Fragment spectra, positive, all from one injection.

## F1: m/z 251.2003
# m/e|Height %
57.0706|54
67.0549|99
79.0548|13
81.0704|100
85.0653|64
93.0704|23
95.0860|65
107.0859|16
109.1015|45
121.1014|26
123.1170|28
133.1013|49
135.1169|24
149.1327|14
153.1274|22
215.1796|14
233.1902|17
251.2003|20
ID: The ion is C16H27O2+. Estimated probability 1.00. Retention time: 526 s.
Peaks:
- 251.2003 precursor
- 233.1902 C16H25O+ loss of H2O
- 215.1796 C16H23+ loss of 2 H2O
- 153.1274 C10H17O+ loss of C6H10O
- 149.1327 C11H17+
- 135.1169 C10H15+
- 133.1013 C10H13+
- 123.1170 C9H15+
- 121.1014 C9H13+
- 109.1015 C8H13+
- 107.0859 C8H11+
- 95.0860 C7H11+
- 93.0704 C7H9+
- 85.0653 C5H9O+
- 81.0704 C6H9+
- 79.0548 C6H7+
- 67.0549 C5H7+
- 57.0706 C4H9+

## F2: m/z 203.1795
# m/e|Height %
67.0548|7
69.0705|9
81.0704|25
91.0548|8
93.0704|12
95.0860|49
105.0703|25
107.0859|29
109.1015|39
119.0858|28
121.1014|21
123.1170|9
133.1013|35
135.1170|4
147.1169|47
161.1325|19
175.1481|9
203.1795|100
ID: The ion is C15H23+. Estimated probability 1.00. Retention time: 527 s.
Peaks:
- 203.1795 precursor
- 175.1481 C13H19+ loss of C2H4
- 161.1325 C12H17+ loss of C3H6
- 147.1169 C11H15+ loss of C4H8
- 135.1170 C10H15+ loss of C5H8
- 133.1013 C10H13+ loss of C5H10
- 123.1170 C9H15+ loss of C6H8
- 121.1014 C9H13+ loss of C6H10
- 119.0858 C9H11+ loss of C6H12
- 109.1015 C8H13+ loss of C7H10
- 107.0859 C8H11+ loss of C7H12
- 105.0703 C8H9+ loss of C7H14
- 95.0860 C7H11+
- 93.0704 C7H9+
- 91.0548 C7H7+
- 81.0704 C6H9+
- 69.0705 C5H9+
- 67.0548 C5H7+

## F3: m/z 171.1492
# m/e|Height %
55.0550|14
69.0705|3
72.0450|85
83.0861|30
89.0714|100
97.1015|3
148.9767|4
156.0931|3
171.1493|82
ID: Ion C9H19N2O+, likely [M+H]+ of C9H18N2O; structure open. Estimated probability 0.90. Retention time: 528 s.
Ranked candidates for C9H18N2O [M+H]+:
- 3-Cyclohexyl-1,1-dimethylurea, CN(C)C(=O)NC1CCCCC1 28%
- none of these 72%
Peaks:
- 171.1493 precursor
- 89.0714 C3H9N2O+ loss of C6H10
- 83.0861 C6H11+ loss of C3H8N2O
- 72.0450 C3H6NO+ loss of C6H13N
- 55.0550 C4H7+

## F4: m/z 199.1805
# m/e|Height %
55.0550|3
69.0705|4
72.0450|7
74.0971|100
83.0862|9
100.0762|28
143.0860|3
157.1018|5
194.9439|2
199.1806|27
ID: Ion C11H23N2O+, likely [M+H]+ of C11H22N2O; structure open. Likely class: Organic carbonic acids and derivatives. Estimated probability 0.96. Retention time: 528 s.
Ranked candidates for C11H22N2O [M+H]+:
- 3-cyclohexyl-1,1-diethylurea, CCN(CC)C(=O)NC1CCCCC1 20%
- none of these 80%
Peaks:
- 199.1806 precursor
- 100.0762 C5H10NO+ loss of C6H13N
- 83.0862 C6H11+
- 74.0971 C4H12N+
- 72.0450 C3H6NO+
- 69.0705 C5H9+

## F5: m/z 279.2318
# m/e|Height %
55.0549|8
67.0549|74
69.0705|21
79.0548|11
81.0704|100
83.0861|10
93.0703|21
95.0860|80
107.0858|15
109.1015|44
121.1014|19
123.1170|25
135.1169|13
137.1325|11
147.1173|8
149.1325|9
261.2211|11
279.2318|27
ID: The ion is C18H31O2+. Likely class: Fatty Acyls. Estimated probability 1.00. Retention time: 529 s.
Peaks:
- 279.2318 precursor
- 261.2211 C18H29O+ loss of H2O
- 149.1325 C11H17+
- 147.1173 C11H15+
- 137.1325 C10H17+
- 135.1169 C10H15+
- 123.1170 C9H15+
- 121.1014 C9H13+
- 109.1015 C8H13+
- 107.0858 C8H11+
- 95.0860 C7H11+
- 93.0703 C7H9+
- 83.0861 C6H11+
- 81.0704 C6H9+
- 79.0548 C6H7+
- 69.0705 C5H9+
- 67.0549 C5H7+
- 55.0549 C4H7+

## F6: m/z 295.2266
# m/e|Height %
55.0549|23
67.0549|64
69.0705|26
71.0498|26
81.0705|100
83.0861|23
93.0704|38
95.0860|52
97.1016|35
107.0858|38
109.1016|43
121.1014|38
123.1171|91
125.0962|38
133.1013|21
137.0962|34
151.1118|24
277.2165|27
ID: The ion is C18H31O3+. Estimated probability 1.00. Retention time: 530 s.
Peaks:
- 277.2165 C18H29O2+ loss of H2O
- 151.1118 C10H15O+
- 137.0962 C9H13O+
- 133.1013 C10H13+
- 125.0962 C8H13O+
- 123.1171 C9H15+
- 121.1014 C9H13+
- 109.1016 C8H13+
- 107.0858 C8H11+
- 97.1016 C7H13+
- 95.0860 C7H11+
- 93.0704 C7H9+
- 83.0861 C6H11+
- 81.0705 C6H9+
- 71.0498 C4H7O+
- 69.0705 C5H9+
- 67.0549 C5H7+
- 55.0549 C4H7+

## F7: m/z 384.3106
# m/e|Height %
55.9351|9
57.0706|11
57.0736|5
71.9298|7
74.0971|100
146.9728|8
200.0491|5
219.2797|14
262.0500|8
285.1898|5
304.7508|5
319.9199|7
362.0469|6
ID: The ion is C22H42NO4+. Another ion of the same compound would help confirm this. Estimated probability 0.90. Retention time: 531 s.
Peaks:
- 74.0971 C4H12N+
- 57.0706 C4H9+

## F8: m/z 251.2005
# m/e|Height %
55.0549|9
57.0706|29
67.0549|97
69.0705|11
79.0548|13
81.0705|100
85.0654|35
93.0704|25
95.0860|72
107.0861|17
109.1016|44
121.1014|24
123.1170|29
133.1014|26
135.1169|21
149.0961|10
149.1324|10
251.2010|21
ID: The ion is C16H27O2+. Likely class: Fatty Acyls. Estimated probability 1.00. Retention time: 531 s.
Peaks:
- 251.2010 precursor
- 149.1324 C11H17+
- 149.0961 C10H13O+
- 135.1169 C10H15+
- 133.1014 C10H13+
- 123.1170 C9H15+
- 121.1014 C9H13+
- 109.1016 C8H13+
- 107.0861 C8H11+
- 95.0860 C7H11+
- 93.0704 C7H9+
- 85.0654 C5H9O+
- 81.0705 C6H9+
- 79.0548 C6H7+
- 69.0705 C5H9+
- 67.0549 C5H7+
- 57.0706 C4H9+
- 55.0549 C4H7+

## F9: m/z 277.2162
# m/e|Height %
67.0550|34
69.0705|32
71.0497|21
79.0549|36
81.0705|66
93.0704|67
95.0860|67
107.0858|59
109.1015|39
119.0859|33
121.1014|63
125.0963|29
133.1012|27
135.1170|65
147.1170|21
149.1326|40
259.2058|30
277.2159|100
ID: The ion is C18H29O2+. Estimated probability 1.00. Retention time: 532 s.
Peaks:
- 277.2159 precursor
- 259.2058 C18H27O+ loss of H2O
- 149.1326 C11H17+
- 147.1170 C11H15+
- 135.1170 C10H15+
- 133.1012 C10H13+
- 125.0963 C8H13O+
- 121.1014 C9H13+
- 119.0859 C9H11+
- 109.1015 C8H13+
- 107.0858 C8H11+
- 95.0860 C7H11+
- 93.0704 C7H9+
- 81.0705 C6H9+
- 79.0549 C6H7+
- 71.0497 C4H7O+
- 69.0705 C5H9+
- 67.0550 C5H7+

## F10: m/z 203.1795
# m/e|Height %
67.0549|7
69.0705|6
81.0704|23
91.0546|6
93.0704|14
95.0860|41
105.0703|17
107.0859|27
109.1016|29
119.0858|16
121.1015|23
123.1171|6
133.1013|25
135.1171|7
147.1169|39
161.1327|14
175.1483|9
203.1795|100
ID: The ion is C15H23+. Estimated probability 1.00. Retention time: 533 s.
Peaks:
- 203.1795 precursor
- 175.1483 C13H19+ loss of C2H4
- 161.1327 C12H17+ loss of C3H6
- 147.1169 C11H15+ loss of C4H8
- 135.1171 C10H15+ loss of C5H8
- 133.1013 C10H13+ loss of C5H10
- 123.1171 C9H15+ loss of C6H8
- 121.1015 C9H13+ loss of C6H10
- 119.0858 C9H11+ loss of C6H12
- 109.1016 C8H13+ loss of C7H10
- 107.0859 C8H11+ loss of C7H12
- 105.0703 C8H9+ loss of C7H14
- 95.0860 C7H11+
- 93.0704 C7H9+
- 91.0546 C7H7+
- 81.0704 C6H9+
- 69.0705 C5H9+
- 67.0549 C5H7+

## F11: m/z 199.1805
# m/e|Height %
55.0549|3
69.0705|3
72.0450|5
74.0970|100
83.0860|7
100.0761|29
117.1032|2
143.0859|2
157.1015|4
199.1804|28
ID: Ion C11H23N2O+, likely [M+H]+ of C11H22N2O; structure open. Likely class: Organic carbonic acids and derivatives. Estimated probability 0.96. Retention time: 534 s.
Ranked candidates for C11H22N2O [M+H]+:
- 3-cyclohexyl-1,1-diethylurea, CCN(CC)C(=O)NC1CCCCC1 20%
- none of these 80%
Peaks:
- 199.1804 precursor
- 100.0761 C5H10NO+ loss of C6H13N
- 83.0860 C6H11+
- 74.0970 C4H12N+
- 72.0450 C3H6NO+

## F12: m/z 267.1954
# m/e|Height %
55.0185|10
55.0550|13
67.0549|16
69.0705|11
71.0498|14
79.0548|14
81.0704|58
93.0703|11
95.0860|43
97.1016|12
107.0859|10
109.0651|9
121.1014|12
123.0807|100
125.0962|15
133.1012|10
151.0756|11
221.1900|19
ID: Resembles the [M+H]+ spectrum of FA 18:3;O (m/z 295.2268); the precursor differs by -C2H4. Formula C16H26O3, [M+H]+. The link is tentative. Retention time: 535 s.
Peaks:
- 133.1012 C10H13+
- 125.0962 C8H13O+
- 123.0807 C8H11O+
- 121.1014 C9H13+
- 109.0651 C7H9O+
- 107.0859 C8H11+
- 97.1016 C7H13+
- 95.0860 C7H11+
- 93.0703 C7H9+
- 81.0704 C6H9+
- 79.0548 C6H7+
- 71.0498 C4H7O+
- 69.0705 C5H9+
- 67.0549 C5H7+
- 55.0550 C4H7+
- 55.0185 C3H3O+

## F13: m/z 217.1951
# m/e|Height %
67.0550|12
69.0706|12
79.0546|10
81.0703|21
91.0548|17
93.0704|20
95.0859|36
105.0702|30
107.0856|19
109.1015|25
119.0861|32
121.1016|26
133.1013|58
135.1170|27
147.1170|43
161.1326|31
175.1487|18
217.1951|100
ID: The ion is C16H25+. Estimated probability 0.99. Retention time: 535 s.
Peaks:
- 217.1951 precursor
- 175.1487 C13H19+ loss of C3H6
- 161.1326 C12H17+ loss of C4H8
- 147.1170 C11H15+ loss of C5H10
- 135.1170 C10H15+ loss of C6H10
- 133.1013 C10H13+ loss of C6H12
- 121.1016 C9H13+ loss of C7H12
- 119.0861 C9H11+ loss of C7H14
- 109.1015 C8H13+
- 107.0856 C8H11+
- 105.0702 C8H9+
- 95.0859 C7H11+
- 93.0704 C7H9+
- 91.0548 C7H7+
- 81.0703 C6H9+
- 79.0546 C6H7+
- 69.0706 C5H9+
- 67.0550 C5H7+

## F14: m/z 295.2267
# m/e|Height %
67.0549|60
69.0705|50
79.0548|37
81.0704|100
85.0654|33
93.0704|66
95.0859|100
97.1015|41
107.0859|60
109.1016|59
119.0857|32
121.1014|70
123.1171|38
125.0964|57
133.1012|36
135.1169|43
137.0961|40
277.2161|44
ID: The ion is C18H31O3+. Estimated probability 1.00. Retention time: 536 s.
Peaks:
- 277.2161 C18H29O2+ loss of H2O
- 137.0961 C9H13O+
- 135.1169 C10H15+
- 133.1012 C10H13+
- 125.0964 C8H13O+
- 123.1171 C9H15+
- 121.1014 C9H13+
- 119.0857 C9H11+
- 109.1016 C8H13+
- 107.0859 C8H11+
- 97.1015 C7H13+
- 95.0859 C7H11+
- 93.0704 C7H9+
- 85.0654 C5H9O+
- 81.0704 C6H9+
- 79.0548 C6H7+
- 69.0705 C5H9+
- 67.0549 C5H7+

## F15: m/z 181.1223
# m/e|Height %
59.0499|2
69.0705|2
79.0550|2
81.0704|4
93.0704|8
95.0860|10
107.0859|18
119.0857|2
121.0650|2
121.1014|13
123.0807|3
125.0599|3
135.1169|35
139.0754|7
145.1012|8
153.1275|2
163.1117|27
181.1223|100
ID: [M+H]+ of Dihydroactinidiolide (C11H16O2); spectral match. O1C(=O)C=C2C(C)(C)CCCC12C. Class: Benzofurans. Retention time: 537 s.
Peaks:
- 181.1223 precursor
- 163.1117 C11H15O+ loss of H2O
- 153.1275 C10H17O+ loss of CO
- 145.1012 C11H13+ loss of 2 H2O
- 139.0754 C8H11O2+ loss of C3H6
- 135.1169 C10H15+ loss of CH2O2
- 125.0599 C7H9O2+ loss of C4H8
- 123.0807 C8H11O+ loss of C3H6O
- 121.1014 C9H13+ loss of C2H4O2
- 121.0650 C8H9O+ loss of C3H8O
- 119.0857 C9H11+ loss of C2H6O2
- 107.0859 C8H11+ loss of C3H6O2
- 95.0860 C7H11+ loss of C4H6O2
- 93.0704 C7H9+ loss of C4H8O2
- 81.0704 C6H9+
- 79.0550 C6H7+
- 69.0705 C5H9+
- 59.0499 C3H7O+

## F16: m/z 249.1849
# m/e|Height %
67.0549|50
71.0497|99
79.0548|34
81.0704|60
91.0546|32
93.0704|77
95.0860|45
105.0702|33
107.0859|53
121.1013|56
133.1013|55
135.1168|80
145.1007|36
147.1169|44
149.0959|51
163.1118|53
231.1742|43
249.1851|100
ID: The ion is C16H25O2+. Estimated probability 1.00. Retention time: 537 s.
Peaks:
- 249.1851 precursor
- 231.1742 C16H23O+ loss of H2O
- 163.1118 C11H15O+ loss of C5H10O
- 149.0959 C10H13O+
- 147.1169 C11H15+
- 145.1007 C11H13+
- 135.1168 C10H15+
- 133.1013 C10H13+
- 121.1013 C9H13+
- 107.0859 C8H11+
- 105.0702 C8H9+
- 95.0860 C7H11+
- 93.0704 C7H9+
- 91.0546 C7H7+
- 81.0704 C6H9+
- 79.0548 C6H7+
- 71.0497 C4H7O+
- 67.0549 C5H7+

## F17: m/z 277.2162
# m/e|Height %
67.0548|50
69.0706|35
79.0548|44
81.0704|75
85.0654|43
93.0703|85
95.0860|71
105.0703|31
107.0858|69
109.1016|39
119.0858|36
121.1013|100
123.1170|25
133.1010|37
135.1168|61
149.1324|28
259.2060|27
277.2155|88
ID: The ion is C18H29O2+. Estimated probability 1.00. Retention time: 537 s.
Peaks:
- 277.2155 precursor
- 259.2060 C18H27O+ loss of H2O
- 149.1324 C11H17+
- 135.1168 C10H15+
- 133.1010 C10H13+
- 123.1170 C9H15+
- 121.1013 C9H13+
- 119.0858 C9H11+
- 109.1016 C8H13+
- 107.0858 C8H11+
- 105.0703 C8H9+
- 95.0860 C7H11+
- 93.0703 C7H9+
- 85.0654 C5H9O+
- 81.0704 C6H9+
- 79.0548 C6H7+
- 69.0706 C5H9+
- 67.0548 C5H7+

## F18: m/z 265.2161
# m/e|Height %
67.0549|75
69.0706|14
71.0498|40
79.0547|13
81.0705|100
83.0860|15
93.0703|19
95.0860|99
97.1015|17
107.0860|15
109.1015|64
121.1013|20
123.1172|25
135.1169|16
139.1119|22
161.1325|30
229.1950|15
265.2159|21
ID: The ion is C17H29O2+. Likely class: Fatty Acyls. Estimated probability 1.00. Retention time: 538 s.
Peaks:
- 265.2159 precursor
- 229.1950 C17H25+ loss of 2 H2O
- 161.1325 C12H17+
- 139.1119 C9H15O+
- 135.1169 C10H15+
- 123.1172 C9H15+
- 121.1013 C9H13+
- 109.1015 C8H13+
- 107.0860 C8H11+
- 97.1015 C7H13+
- 95.0860 C7H11+
- 93.0703 C7H9+
- 83.0860 C6H11+
- 81.0705 C6H9+
- 79.0547 C6H7+
- 71.0498 C4H7O+
- 69.0706 C5H9+
- 67.0549 C5H7+

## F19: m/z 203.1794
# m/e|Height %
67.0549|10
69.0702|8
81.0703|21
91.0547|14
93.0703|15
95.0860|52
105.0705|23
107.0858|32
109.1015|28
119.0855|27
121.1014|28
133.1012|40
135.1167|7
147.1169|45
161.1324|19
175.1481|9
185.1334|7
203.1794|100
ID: The ion is C15H23+. Estimated probability 1.00. Retention time: 538 s.
Peaks:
- 203.1794 precursor
- 175.1481 C13H19+ loss of C2H4
- 161.1324 C12H17+ loss of C3H6
- 147.1169 C11H15+ loss of C4H8
- 135.1167 C10H15+ loss of C5H8
- 133.1012 C10H13+ loss of C5H10
- 121.1014 C9H13+ loss of C6H10
- 119.0855 C9H11+ loss of C6H12
- 109.1015 C8H13+ loss of C7H10
- 107.0858 C8H11+ loss of C7H12
- 105.0705 C8H9+ loss of C7H14
- 95.0860 C7H11+
- 93.0703 C7H9+
- 91.0547 C7H7+
- 81.0703 C6H9+
- 69.0702 C5H9+
- 67.0549 C5H7+

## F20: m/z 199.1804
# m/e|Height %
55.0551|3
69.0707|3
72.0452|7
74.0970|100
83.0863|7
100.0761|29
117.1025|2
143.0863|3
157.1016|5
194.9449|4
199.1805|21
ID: Ion C11H23N2O+, likely [M+H]+ of C11H22N2O; structure open. Likely class: Organic carbonic acids and derivatives. Estimated probability 0.96. Retention time: 540 s.
Ranked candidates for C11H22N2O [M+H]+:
- 3-cyclohexyl-1,1-diethylurea, CCN(CC)C(=O)NC1CCCCC1 20%
- none of these 80%
Peaks:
- 199.1805 precursor
- 100.0761 C5H10NO+ loss of C6H13N
- 83.0863 C6H11+
- 74.0970 C4H12N+
- 72.0452 C3H6NO+

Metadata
Sample origin: Fischerella muscicola PCC 7414
MS platform: Q Exactive HF
Study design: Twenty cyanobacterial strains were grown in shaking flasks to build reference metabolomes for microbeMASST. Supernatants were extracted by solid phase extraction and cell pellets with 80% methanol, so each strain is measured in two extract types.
Material: culture supernatant
Setting: shaking flask culture
Extract: solid phase extraction
Title: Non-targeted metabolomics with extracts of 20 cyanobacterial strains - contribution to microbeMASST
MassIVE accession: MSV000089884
